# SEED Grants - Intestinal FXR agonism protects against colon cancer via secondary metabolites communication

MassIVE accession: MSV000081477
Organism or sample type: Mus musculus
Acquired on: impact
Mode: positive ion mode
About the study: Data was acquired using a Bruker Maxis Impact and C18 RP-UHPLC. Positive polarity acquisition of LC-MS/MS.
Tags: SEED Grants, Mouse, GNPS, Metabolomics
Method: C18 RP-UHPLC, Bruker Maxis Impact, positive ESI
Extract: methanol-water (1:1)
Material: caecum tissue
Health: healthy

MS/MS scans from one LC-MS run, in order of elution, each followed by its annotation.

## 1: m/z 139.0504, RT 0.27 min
139.0496:5 137.0443:9 123.0530:7 121.0388:57[C6H5N2O+ (loss of H2O)] 119.0355:12 110.0344:5 95.0611:42[C5H7N2+ (loss of CO2)] 94.0502:14 93.0454:100[C5H5N2+ (loss of CH2O2)] 81.0458:16
Assignment: Formula C6H6N2O2, ion [M+H]+. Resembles Urocanic acid (O=C(O)C=Cc1c[nH]cn1) but not peak for peak; possibly an isomer. Class: Organoheterocyclic compounds > Azoles.

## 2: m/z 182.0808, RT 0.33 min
137.0787:6 136.0757:46[C8H10NO+ tyrosine immonium] 123.0441:40[C7H7O2+ (loss of C2H5NO)] 120.0529:7 119.0494:62[C8H7O+ (loss of CH5NO2)] 118.0657:8 107.0497:25[C7H7O+ hydroxybenzyl] 95.0500:39[C6H7O+ (piece *c1ccc(O)cc1)] 92.0587:10 91.0554:100[C7H7+ benzyl/tropylium]
Assignment: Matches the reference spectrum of Tyrosine. Formula C9H11NO3, ion [M+H]+, structure Oc1ccc(CC(N)C(=O)O)cc1. Belongs to Organic acids and derivatives > Carboxylic acids and derivatives.

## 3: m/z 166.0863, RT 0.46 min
121.0838:10 120.0808:94[C8H10N+ phenylalanine immonium] 119.0726:4 118.0657:3 104.0582:11 103.0549:100[C8H7+ (loss of CH5NO2)] 102.0470:3 93.0707:6[C7H9+ (piece *Cc1ccccc1)] 91.0552:11[C7H7+ benzyl/tropylium] 77.0401:3
Assignment: [M+H]+ of Phenylalanine (C9H11NO2); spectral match. NC(Cc1ccccc1)C(=O)O Stereochemistry is not determined.

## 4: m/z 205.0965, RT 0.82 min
170.0598:18[C11H8NO+ (loss of H2O + NH3)] 146.0598:62[C9H8NO+ (loss of C2H5NO)] 144.0798:37[C10H10N+ (loss of CH3NO2)] 143.0726:59 142.0645:28[C10H8N+ (loss of CH5NO2)] 132.0806:26[C9H10N+ (piece *Cc1c[nH]c2ccccc12)] 130.0652:20[C9H8N+ indolylmethyl (quinolinium)] 118.0651:100[C8H8N+ (piece *c1c[nH]c2ccccc12)] 117.0585:18 115.0544:29[C9H7+ (loss of C2H6N2O2)]
Assignment: [M+H]+ of Tryptophan (C11H12N2O2); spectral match. NC(Cc1c[nH]c2ccccc12)C(=O)O Stereochemistry is not determined. Compound class: Organoheterocyclic compounds / Indoles and derivatives.

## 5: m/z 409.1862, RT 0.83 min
205.0953:8[C11H13N2O2+] 189.0732:15 188.0700:100[C11H10NO2+] 159.0923:5[C10H11N2+] 147.0623:5 146.0598:27[C9H8NO+] 144.0813:6[C10H10N+]
Assignment: The ion is C22H25N4O4+. Likely class: Indoles and derivatives. Confidence 0.99.
Possible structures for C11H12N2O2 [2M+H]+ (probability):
  Tryptophan, NC(Cc1c[nH]c2ccccc12)C(=O)O (0.30)
  something else (0.70)

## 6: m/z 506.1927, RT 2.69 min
478.1931:21[C26H28N3O6+ (loss of CO)] 461.1766:13 432.1912:13[C25H26N3O4+ (loss of C2H2O3)] 316.1424:18[C20H18N3O+ (loss of C7H10O6)] 315.1309:100 298.1041:24 269.1274:74[C16H17N2O2+] 254.1158:42[C16H16NO2+] 136.0762:37[C8H10NO+] 119.0716:17[C5H11O3+]
Assignment: Likely formula C27H27N3O7 ([M+H]+, ion C27H28N3O7+). Confidence 0.95.
Possible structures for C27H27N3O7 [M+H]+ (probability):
  NC1Cc2ccc(O)c(c2)Oc2ccc(cc2)CC(C(=O)O)NC(=O)C(Cc2ccc(O)cc2)NC1=O (in silico) (0.14)
  NC1Cc2ccc(cc2)Oc2cc(ccc2O)CC(C(=O)O)N=C(O)C(Cc2ccc(O)cc2)N=C1O (in silico) (0.03)
  something else (0.83)

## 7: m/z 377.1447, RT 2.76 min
377.1441:25[C17H21N4O6+ precursor] 359.1321:5[C17H19N4O5+ (loss of H2O)] 244.0894:15 243.0872:100 218.0909:3 216.0768:12 200.0814:7[C11H10N3O+ (loss of C6H11NO5)] 198.0656:5[C11H8N3O+ (loss of C6H13NO5)] 172.0865:22[C10H10N3+]
Assignment: [M+H]+ of Riboflavin (C17H20N4O6); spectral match. c1c(C)c(C)cc2nc3c(O)nc(=O)nc-3n(CC(O)C(O)C(O)CO)c12 No standard was run, so an isomer is possible.

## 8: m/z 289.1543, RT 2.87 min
289.1552:15[C16H21N2O3+ precursor] 244.1476:13 243.1510:18[C15H19N2O+ (loss of CH2O2)] 160.0739:30[C10H10NO+ (loss of C6H11NO2)] 158.0598:100[C10H8NO+ (loss of C6H13NO2)] 157.0776:10 137.0315:11 132.0467:33 130.0639:43[C9H8N+ (loss of C7H13NO3)] 96.0827:11
Assignment: Likely formula C16H20N2O3 ([M+H]+, ion C16H21N2O3+). Confidence 0.94.
Possible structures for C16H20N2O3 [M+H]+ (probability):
  CC(C)CC1NC(C(=O)O)CC12C(=O)Nc1ccccc12 (in silico) (0.18)
  something else (0.82)

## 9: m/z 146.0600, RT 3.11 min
144.0461:4 119.0691:13 118.0655:83[C8H8N+ (loss of CO)] 117.0575:100 92.0587:22 91.0556:78[C7H7+ (loss of C2HNO)] 90.0462:9 89.0389:9[C7H5+ (loss of C2H3NO)]
Assignment: The ion is C9H8NO+. Confidence 1.00.

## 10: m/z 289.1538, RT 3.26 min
289.1560:11[C16H21N2O3+ precursor] 244.1518:6 243.1473:27[C15H19N2O+ (loss of CH2O2)] 160.0750:15[C10H10NO+ (loss of C6H11NO2)] 159.0623:7 158.0599:100[C10H8NO+ (loss of C6H13NO2)] 146.0607:7[C9H8NO+ (loss of C7H13NO2)] 144.1020:6[C7H14NO2+ (loss of C9H7NO)] 132.0448:15[C8H6NO+ (loss of C8H15NO2)] 130.0650:37[C9H8N+ (loss of C7H13NO3)]
Assignment: Likely formula C16H20N2O3 ([M+H]+, ion C16H21N2O3+). Likely class: Carboxylic acids and derivatives. Confidence 0.77.

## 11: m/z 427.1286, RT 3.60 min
427.1283:100[C17H23N4O7S+ precursor] 361.1482:18[C17H21N4O5+ (loss of H2O2S)] 337.0963:62[C14H17N4O4S+ (loss of C3H6O3)] 311.0789:46 272.0580:46[C11H14NO5S+ (loss of C6H9N3O2)] 218.0198:40 156.0762:82[C6H10N3O2+] 156.0119:75 117.0545:47[C5H9O3+] 108.0438:26[C6H6NO+]
Assignment: Likely formula C17H22N4O7S ([M+H]+, ion C17H23N4O7S+). Likely class: Benzene and substituted derivatives. Confidence 0.93.

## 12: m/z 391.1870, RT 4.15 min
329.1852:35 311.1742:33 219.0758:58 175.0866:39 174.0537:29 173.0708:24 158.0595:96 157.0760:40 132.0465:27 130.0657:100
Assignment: No annotation.

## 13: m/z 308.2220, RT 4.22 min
308.2194:76[C18H30NO3+ precursor] 291.2165:11 290.2112:100[C18H28NO2+ (loss of H2O)] 262.2149:27[C17H28NO+ (loss of CH2O2)] 192.1380:4[C12H18NO+ (loss of C6H12O2)] 190.1246:5 179.1294:16 178.1232:7[C11H16NO+ (loss of C7H14O2)] 136.0745:9[C8H10NO+ (loss of C10H20O2)] 122.0590:10[C7H8NO+ (loss of C11H22O2)]
Assignment: Likely formula C18H29NO3 ([M+H]+, ion C18H30NO3+). Confidence 0.96.

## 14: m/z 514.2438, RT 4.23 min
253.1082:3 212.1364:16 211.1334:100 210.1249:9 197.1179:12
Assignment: Not annotated.

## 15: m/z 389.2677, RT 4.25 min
371.2569:23[C24H35O3+ (loss of H2O)] 353.2470:100[C24H33O2+ (loss of 2 H2O)] 225.1633:29[C17H21+ (loss of C7H16O4)] 197.1322:23[C15H17+ (loss of C9H20O4)] 185.1303:22[C14H17+] 183.1135:26 173.1306:26[C13H17+] 159.1178:34[C12H15+] 157.1020:30[C12H13+] 145.1017:26[C11H13+]
Assignment: The ion is C24H37O4+. Likely class: Steroids and steroid derivatives. Confidence 1.00.

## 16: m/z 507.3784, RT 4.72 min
507.3806:100[C29H51N2O5+ precursor] 490.3678:36 489.3657:71[C29H49N2O4+ (loss of H2O)] 472.3602:29 471.3563:58[C29H47N2O3+ (loss of 2 H2O)] 453.3435:50 339.2670:41[C19H35N2O3+ (loss of C10H16O2)] 321.2589:49 197.1165:31[C11H17O3+] 115.0882:61
Assignment: Likely formula C29H50N2O5 ([M+H]+, ion C29H51N2O5+). Likely class: Steroids and steroid derivatives. Confidence 0.92.
Possible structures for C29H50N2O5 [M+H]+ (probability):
  CC(CCC(=O)NC(CCCN)C(=O)O)C1CCC2C3C(O)CC4CCCCC4(C)C3CC(O)C12C (in silico) (0.05)
  Ornithine-DCA, CC(CCC(=O)NC(CCCN)C(=O)O)C1CCC2C3CCC4CC(O)CCC4(C)C3CC(O)C12C (in silico) (0.05)
  CC(CCC(=O)NCCCC(N)C(=O)O)C1CCC2C3CCC4CC(O)CCC4(C)C3CC(O)C12C (in silico) (0.03)
  something else (0.87)

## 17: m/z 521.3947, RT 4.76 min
521.3928:83[C30H53N2O5+ precursor] 504.3840:21 503.3829:73[C30H51N2O4+ (loss of H2O)] 486.3744:27 485.3726:100[C30H49N2O3+ (loss of 2 H2O)] 339.2652:29 321.2580:21 147.1133:34[C6H15N2O2+] 130.0856:32[C6H12NO2+] 129.1018:26[C6H13N2O+]
Assignment: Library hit: Lys-DCA; C30H52N2O5; [M+H]+; CC(CCC(=O)NC(CCCCN)C(=O)O)C1CCC2C3CCC4CC(O)CCC4(C)C3CC(O)C12C. The isomer Lys-HDCA (CC(CCC(=O)NC(CCCCN)C(=O)O)C1CCC2C3CC(O)C4CC(O)CCC4(C)C3CCC12C) fits about as well.

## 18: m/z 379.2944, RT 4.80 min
361.2829:55[C22H37N2O2+ (loss of H2O)] 344.2574:100[C22H34NO2+ (loss of H2O + NH3)] 273.1837:29 245.1891:40[C17H25O+ (loss of C5H14N2O2)] 175.1111:32[C12H15O+] 175.0758:31[C11H11O2+] 163.0755:31[C10H11O2+] 161.0964:27[C11H13O+] 151.0760:25[C9H11O2+] 147.0791:44[C10H11O+]
Assignment: Ion formula probably C22H39N2O3+. Confidence 0.54.

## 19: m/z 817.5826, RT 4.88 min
375.2743:4[C20H39O6+] 374.2768:19 373.2732:70[C24H37O3+] 357.2685:5 356.2652:32 355.2625:100[C24H35O2+] 338.2563:5 337.2509:12[C24H33O+] 207.1328:4 159.1181:4[C12H15+]
Assignment: The ion is C48H81O10+. Likely class: Steroids and steroid derivatives. Confidence 1.00.
Possible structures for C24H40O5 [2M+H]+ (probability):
  cholic acid, CC(CCC(=O)O)C1CCC2C3C(O)CC4CC(O)CCC4(C)C3CC(O)C12C (0.30)
  something else (0.70)

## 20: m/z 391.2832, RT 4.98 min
355.2624:100[C24H35O2+ (loss of 2 H2O)] 213.1622:24[C16H21+ (loss of C8H18O4)] 199.1477:30[C15H19+ (loss of C9H20O4)] 173.1329:25[C13H17+] 161.1317:23[C12H17+] 159.1171:74[C12H15+] 147.1158:22[C11H15+] 145.1012:25[C11H13+] 133.1003:33[C10H13+] 105.0713:24[C8H9+]
Assignment: Likely formula C24H38O4 ([M+H]+, ion C24H39O4+). Likely class: Steroids and steroid derivatives. Confidence 0.79.
Possible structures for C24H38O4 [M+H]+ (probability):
  CC(CCC(=O)O)C1CCC2C3CC(=O)C4CC(O)CCC4(C)C3CCC12C (0.09)
  3beta,7beta-Dihydroxychol-5-en-24-oic Acid, CC(CCC(=O)O)C1CCC2C3C(O)C=C4CC(O)CCC4(C)C3CCC12C (0.05)
  something else (0.86)

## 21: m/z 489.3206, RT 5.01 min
407.2946:34[C28H39O2+ (loss of CH6O4)] 193.1579:66[C13H21O+] 191.1431:72[C13H19O+] 187.1477:55[C14H19+] 175.1472:80[C13H19+] 173.1324:100[C13H17+] 161.1309:38[C12H17+] 147.1165:47[C11H15+] 145.1010:43[C11H13+] 119.0855:39[C9H11+]
Assignment: Likely formula C29H44O6 ([M+H]+, ion C29H45O6+). Confidence 0.91.
Possible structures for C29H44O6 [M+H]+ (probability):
  CC1(C)CCC2(C(=O)O)CCC3=C(CCC4C3(C)CCC3C4(C)CC(O)C(O)C3(C)C(=O)O)C2C1 (0.16)
  something else (0.84)

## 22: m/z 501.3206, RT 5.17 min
483.3112:49[C30H43O5+ (loss of H2O)] 215.1427:48[C15H19O+] 199.1495:43[C15H19+] 187.1483:62[C14H19+] 183.1176:41[C14H15+] 177.1634:100[C13H21+] 173.1314:57[C13H17+] 157.1002:64[C12H13+] 145.1026:40[C11H13+] 121.1015:40[C9H13+]
Assignment: The ion is C30H45O6+. Confidence 1.00.

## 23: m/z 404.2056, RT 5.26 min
147.0636:4[C6H11O4+] 129.0544:8[C6H9O3+] 122.0669:4 121.0648:86[C8H9O+] 111.0445:6[C6H7O2+] 106.0746:5 105.0706:100[C8H9+] 103.0543:6[C8H7+] 93.0720:13 91.0551:4[C7H7+]
Assignment: Likely formula C22H26O6 ([M+NH4]+, ion C22H30NO6+). Confidence 0.95.
Possible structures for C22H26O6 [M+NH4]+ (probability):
  Cc1ccc(C2OC3COC(c4ccc(C)cc4)OC3C(C(O)CO)O2)cc1 (0.47)
  Cc1ccc(C2OCC(C(O)C(O)C3COC(c4ccc(C)cc4)O3)O2)cc1 (0.09)
  Cc1ccccc1C1OC2COC(c3ccccc3C)OC2C(C(O)CO)O1 (0.04)
  Cc1ccc(C2OCC(C3OC(c4ccc(C)cc4)OC3C(O)CO)O2)cc1 (0.03)
  something else (0.37)

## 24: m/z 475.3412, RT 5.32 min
427.3247:43 187.1481:88[C14H19+] 185.1302:38[C14H17+] 175.1458:70[C13H19+] 173.1325:100[C13H17+] 161.1322:92[C12H17+] 159.1161:61[C12H15+] 147.1174:42[C11H15+] 133.1011:43[C10H13+] 119.0858:70[C9H11+]
Assignment: Likely formula C29H46O5 ([M+H]+, ion C29H47O5+). Confidence 0.83.

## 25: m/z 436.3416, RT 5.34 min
401.3224:34 400.3198:100[C26H42NO2+ (loss of 2 H2O)] 339.2668:34[C24H35O+ (loss of C2H11NO3)] 321.2582:24[C24H33+ (loss of C2H13NO4)] 229.1586:16[C16H21O+] 215.1782:22[C16H23+] 201.1627:22[C15H21+] 187.1492:12[C14H19+] 161.1344:14 144.1012:16[C7H14NO2+]
Assignment: Likely formula C26H45NO4 ([M+H]+, ion C26H46NO4+). Likely class: Steroids and steroid derivatives. Confidence 0.96.
Possible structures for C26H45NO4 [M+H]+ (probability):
  CC(CCC(=O)OCCN)C1CCC2C3CCC4CC(O)CCC4(C)C3CC(O)C12C (in silico) (0.21)
  something else (0.79)

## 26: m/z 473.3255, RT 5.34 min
189.1630:30[C14H21+] 187.1484:44[C14H19+] 185.1314:32[C14H17+] 175.1479:36[C13H19+] 173.1324:100[C13H17+] 161.1313:52[C12H17+] 159.1176:65[C12H15+] 147.1168:37[C11H15+] 145.1010:37[C11H13+] 133.1015:41[C10H13+]
Assignment: The ion is C29H45O5+. Confidence 0.99.

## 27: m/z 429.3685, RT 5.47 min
429.3666:17[C24H49N2O4+ precursor] 412.3601:37 411.3587:100[C24H47N2O3+ (loss of H2O)] 394.3303:14[C24H44NO3+ (loss of H2O + NH3)] 393.3461:10[C24H45N2O2+ (loss of 2 H2O)] 147.1123:56[C6H15N2O2+] 131.0909:8 130.0861:99[C6H12NO2+] 129.1023:58[C6H13N2O+] 84.0818:26[C5H10N+]
Assignment: Likely formula C24H48N2O4 ([M+H]+, ion C24H49N2O4+). Likely class: Carboxylic acids and derivatives. Confidence 0.97.
Possible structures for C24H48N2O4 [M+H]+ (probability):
  6-amino-2-(12-hydroxyoctadecanoylamino)hexanoic acid, CCCCCCC(O)CCCCCCCCCCC(=O)NC(CCCCN)C(=O)O (0.18)
  CCCCCCCCCCCCCCCC(O)CC(=O)NC(CCCCN)C(=O)O (in silico) (0.16)
  something else (0.66)

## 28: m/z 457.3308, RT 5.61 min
421.3090:33[C29H41O2+ (loss of 2 H2O)] 403.2991:32[C29H39O+ (loss of 3 H2O)] 199.1489:38[C15H19+] 191.1424:33[C13H19O+] 187.1491:30[C14H19+] 173.1304:36[C13H17+] 123.0812:100[C8H11O+] 121.1017:34[C9H13+] 111.0819:39[C7H11O+] 107.0858:35[C8H11+]
Assignment: The ion is C29H45O4+. Confidence 0.99.

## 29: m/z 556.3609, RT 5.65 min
521.3428:15 520.3419:63[C33H46NO4+ (loss of 2 H2O)] 340.2701:13 339.2662:57[C24H35O+] 321.2584:39[C24H33+] 264.1226:15[C14H18NO4+] 229.1587:16[C16H21O+] 182.0812:100[C9H12NO3+] 165.0544:36[C9H9O3+] 136.0751:39[C8H10NO+]
Assignment: Neutral formula C33H49NO6 ([M+H]+); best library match Tyr-DCA, SMILES CC(CCC(=O)NC(Cc1ccc(O)cc1)C(=O)O)C1CCC2C3CCC4CC(O)CCC4(C)C3CC(O)C12C. Could also be Tyr-HDCA (CC(CCC(=O)NC(Cc1ccc(O)cc1)C(=O)O)C1CCC2C3CC(O)C4CC(O)CCC4(C)C3CCC12C).

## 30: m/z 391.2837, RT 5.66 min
355.2620:44[C24H35O2+ (loss of 2 H2O)] 337.2506:17[C24H33O+ (loss of 3 H2O)] 309.2557:100[C23H33+ (loss of CH6O4)] 215.1791:19[C16H23+ (loss of C8H16O4)] 213.1647:35[C16H21+ (loss of C8H18O4)] 201.1623:26[C15H21+ (loss of C9H18O4)] 199.1466:38[C15H19+ (loss of C9H20O4)] 173.1336:18[C13H17+] 149.1314:22[C11H17+] 145.1012:72[C11H13+]
Assignment: [M+H]+ of C24H38O4. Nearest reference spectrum 12-Ketolithocholic acid, CC(CCC(=O)O)C1CCC2C3CCC4CC(O)CCC4(C)C3CC(=O)C12C; the fit is partial, so an isomer is as likely.
